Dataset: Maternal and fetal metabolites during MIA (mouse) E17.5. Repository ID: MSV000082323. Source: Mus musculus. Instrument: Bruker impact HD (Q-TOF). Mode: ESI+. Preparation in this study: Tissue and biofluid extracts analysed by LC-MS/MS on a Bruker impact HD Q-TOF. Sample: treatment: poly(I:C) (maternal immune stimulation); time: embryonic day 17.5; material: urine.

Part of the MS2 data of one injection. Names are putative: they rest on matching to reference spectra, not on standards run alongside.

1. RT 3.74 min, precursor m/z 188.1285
170.1177 , 100 [C9H16NO2+ (H2O lost)] | 188.1288 , 14 [C9H18NO3+ (precursor)] | 171.1200 , 13 | 142.1188 , 10 | 125.0952 , 7 [C8H13O+ (CH5NO2 lost)] | 107.0867 , 7 [C8H11+ (CH7NO3 lost)] | 153.0903 , 4 [C9H13O2+ (H2O + NH3 lost)] | 152.1078 , 2 | 135.0813 , 2
What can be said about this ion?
C9H18NO3+; most likely C9H17NO3 as [M+H]+. No structure assigned. Likely class: Fatty Acyls. Estimated probability 0.97.
Chance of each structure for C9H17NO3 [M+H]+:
  9-amino-9-oxononanoic acid, NC(=O)CCCCCCCC(=O)O: 0.21
  3-(2-amino-2-oxoethyl)-5-methylhexanoic acid, CC(C)CC(CC(N)=O)CC(=O)O: 0.05
  not listed: 0.74

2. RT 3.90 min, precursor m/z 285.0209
285.0210 , 100 [C10H10ClN4O2S+ (precursor)] | 156.0112 , 99 [C6H6NO2S+] | 108.0448 , 14 [C6H6NO+] | 92.0490 , 13 [C6H6N+] | 130.0155 , 5 [C4H5ClN3+] | 157.0102 , 5 | 158.0082 , 4 | 109.0460 , 3 | 120.0542 , 3
What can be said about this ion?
[M+H]+ of C10H9ClN4O2S: Sulfachloropyridazine, Nc1ccc(S(=O)(=O)Nc2ccc(Cl)nn2)cc1, or an isomer much like it. Likely class: Benzene and substituted derivatives. Estimated probability 0.95.
Chance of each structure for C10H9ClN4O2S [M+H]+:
  Sulfachloropyridazine, Nc1ccc(S(=O)(=O)Nc2ccc(Cl)nn2)cc1: 0.46
  Sulfaclozine, Nc1ccc(S(=O)(=O)Nc2cncc(Cl)n2)cc1: 0.04
  not listed: 0.50

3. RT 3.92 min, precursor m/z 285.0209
156.0115 , 100 [C6H6NO2S+] | 285.0209 , 92 [C10H10ClN4O2S+ (precursor)] | 108.0446 , 16 [C6H6NO+] | 92.0494 , 8 [C6H6N+] | 157.0140 , 6 | 130.0166 , 3
Identity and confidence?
[M+H]+ of C10H9ClN4O2S: Sulfachloropyridazine, Nc1ccc(S(=O)(=O)Nc2ccc(Cl)nn2)cc1, or an isomer much like it. Likely class: Benzene and substituted derivatives. Estimated probability 0.95.
Chance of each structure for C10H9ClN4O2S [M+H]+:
  Sulfachloropyridazine, Nc1ccc(S(=O)(=O)Nc2ccc(Cl)nn2)cc1: 0.46
  Sulfaclozine, Nc1ccc(S(=O)(=O)Nc2cncc(Cl)n2)cc1: 0.04
  not listed: 0.50

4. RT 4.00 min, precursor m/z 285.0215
156.0101 , 100 | 285.0234 , 81 [C10H10ClN4O2S+ (precursor)] | 92.0510 , 19 | 157.0116 , 8 | 108.0434 , 7 [C6H6NO+] | 109.0577 , 6 | 130.0157 , 5 [C4H5ClN3+] | 231.9325 , 5 | 165.0096 , 5 | 111.0454 , 4 [C6H7O2+]
What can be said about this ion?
[M+H]+ of C10H9ClN4O2S: Sulfachloropyridazine, Nc1ccc(S(=O)(=O)Nc2ccc(Cl)nn2)cc1, or an isomer much like it. Likely class: Benzene and substituted derivatives. Estimated probability 0.91.
Chance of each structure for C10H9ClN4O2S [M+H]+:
  Sulfachloropyridazine, Nc1ccc(S(=O)(=O)Nc2ccc(Cl)nn2)cc1: 0.43
  Sulfaclozine, Nc1ccc(S(=O)(=O)Nc2cncc(Cl)n2)cc1: 0.04
  not listed: 0.53

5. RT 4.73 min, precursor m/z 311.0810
311.0811 , 100 [C12H15N4O4S+ (precursor)] | 156.0762 , 26 [C6H10N3O2+] | 156.0106 , 12 [C6H6NO2S+] | 245.1045 , 6 [C12H13N4O2+ (H2O2S lost)] | 92.0490 , 3 [C6H6N+] | 155.0676 , 3 | 218.0245 , 2 [C6H8N3O4S+ (C6H7N lost)] | 157.0172 , 2 | 108.0448 , 2 [C6H6NO+] | 173.0587 , 2
What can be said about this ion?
Putatively Sulfadimethoxine (C12H14N4O4S, [M+H]+): COc1cc(NS(=O)(=O)c2ccc(N)cc2)nc(OC)n1 The spectrum does not separate it from Sulfadoxine (COc1ncnc(NS(=O)(=O)c2ccc(N)cc2)c1OC). (Benzene and substituted derivatives)

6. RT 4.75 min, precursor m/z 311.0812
311.0808 , 100 [C12H15N4O4S+ (precursor)] | 156.0768 , 23 [C6H10N3O2+] | 156.0121 , 14 [C6H6NO2S+] | 108.0441 , 3 [C6H6NO+] | 245.1019 , 3 [C12H13N4O2+ (H2O2S lost)] | 155.0700 , 3 [C8H11O3+] | 218.0223 , 2 [C6H8N3O4S+ (C6H7N lost)] | 157.0790 , 2 | 154.0611 , 2 [C6H8N3O2+] | 92.0488 , 2 [C6H6N+]
What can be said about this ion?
[M+H]+ of C12H14N4O4S: Sulfadimethoxine, COc1cc(NS(=O)(=O)c2ccc(N)cc2)nc(OC)n1, or an isomer much like it. Likely class: Benzene and substituted derivatives. Estimated probability 0.99.
Chance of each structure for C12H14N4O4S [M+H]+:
  Sulfadimethoxine, COc1cc(NS(=O)(=O)c2ccc(N)cc2)nc(OC)n1: 0.39
  sulphamoprine, COc1cc(OC)nc(NS(=O)(=O)c2ccc(N)cc2)n1: 0.09
  Sulfadoxine, COc1ncnc(NS(=O)(=O)c2ccc(N)cc2)c1OC: 0.05
  not listed: 0.47

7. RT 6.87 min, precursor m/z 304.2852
304.2851 , 100 [C17H38NO3+ (precursor)] | 122.0819 , 11 [C4H12NO3+] | 302.2703 , 2 | 256.2619 , 2 [C16H34NO+ (CH4O2 lost)] | 85.1007 , 2 [C6H13+] | 118.0862 , 1 [C5H12NO2+] | 107.0715 , 1 [C4H11O3+] | 257.2630 , 1 | 257.9949 , 1
Identity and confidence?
Ion formula C17H38NO3+; adduct and structure open. Likely class: Organonitrogen compounds. Estimated probability 0.91.
Chance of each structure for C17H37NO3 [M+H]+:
  N,N-bis(2-hydroxyethyl)tridecan-1-amine oxide, CCCCCCCCCCCCC[N+]([O-])(CCO)CCO: 0.55
  not listed: 0.45

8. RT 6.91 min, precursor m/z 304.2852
304.2848 , 100 [C17H38NO3+ (precursor)] | 122.0814 , 11 [C4H12NO3+] | 302.2711 , 3 | 118.0874 , 2 [C5H12NO2+] | 85.1011 , 2 [C6H13+] | 256.2664 , 2 | 86.0600 , 1 [C4H8NO+] | 123.0818 , 1 | 102.0535 , 1 | 104.0684 , 1
What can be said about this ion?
Ion formula C17H38NO3+; adduct and structure open. Likely class: Organonitrogen compounds. Estimated probability 0.91.
Chance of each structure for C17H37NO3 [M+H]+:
  N,N-bis(2-hydroxyethyl)tridecan-1-amine oxide, CCCCCCCCCCCCC[N+]([O-])(CCO)CCO: 0.54
  not listed: 0.46

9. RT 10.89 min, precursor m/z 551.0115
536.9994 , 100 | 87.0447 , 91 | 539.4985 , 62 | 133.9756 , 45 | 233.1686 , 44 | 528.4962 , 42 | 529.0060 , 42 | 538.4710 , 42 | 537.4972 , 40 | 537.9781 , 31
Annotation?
No annotation.

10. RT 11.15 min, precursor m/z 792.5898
184.0729 , 100 [C5H15NO4P+] | 792.5882 , 32 [C46H83NO7P+ (precursor)] | 185.0768 , 4 | 124.9971 , 2 | 186.0788 , 2
Best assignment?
Level 3: PC O-38:6 | C46H82NO7P | [M+H]+. Sum composition; the individual chains are not resolved.

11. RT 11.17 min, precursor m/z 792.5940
184.0738 , 100 [C5H15NO4P+] | 792.5927 , 62 [C46H83NO7P+ (precursor)] | 185.0770 , 9
Best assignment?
Lipid: PC O-38:6 (C46H82NO7P, [M+H]+).

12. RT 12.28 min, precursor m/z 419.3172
127.1487 , 100 [C9H19+] | 149.0237 , 94 [C8H5O3+] | 85.1004 , 37 [C6H13+] | 80.9473 , 21 | 275.1601 , 19 | 293.1711 , 19 | 85.0857 , 16 | 128.1578 , 16 | 147.1071 , 14 | 353.6762 , 14
Best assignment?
Ion formula C26H43O4+; adduct and structure open. Likely class: Benzene and substituted derivatives. Estimated probability 0.96.
Chance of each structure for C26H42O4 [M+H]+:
  Diisononyl phthalate, CC(C)CCCCCCOC(=O)c1ccccc1C(=O)OCCCCCCC(C)C: 0.22
  Bis(3,5,5-trimethylhexyl) phthalate, CC(CCOC(=O)c1ccccc1C(=O)OCCC(C)CC(C)(C)C)CC(C)(C)C: 0.06
  Octyl decyl phthalate, CCCCCCCCCCOC(=O)c1ccccc1C(=O)OCCCCCCCC: 0.05
  bis(3,4,4-trimethylhexyl) benzene-1,2-dicarboxylate, CCC(C)(C)C(C)CCOC(=O)c1ccccc1C(=O)OCCC(C)C(C)(C)CC: 0.04
  bis(4,5-dimethylheptyl) benzene-1,2-dicarboxylate, CCC(C)C(C)CCCOC(=O)c1ccccc1C(=O)OCCCC(C)C(C)CC: 0.03
  not listed: 0.60

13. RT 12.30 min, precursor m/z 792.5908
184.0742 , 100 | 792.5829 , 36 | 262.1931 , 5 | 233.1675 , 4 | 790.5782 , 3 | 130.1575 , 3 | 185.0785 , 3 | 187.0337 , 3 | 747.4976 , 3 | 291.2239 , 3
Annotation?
Level 3: PC O-38:6 | C46H82NO7P | [M+H]+.
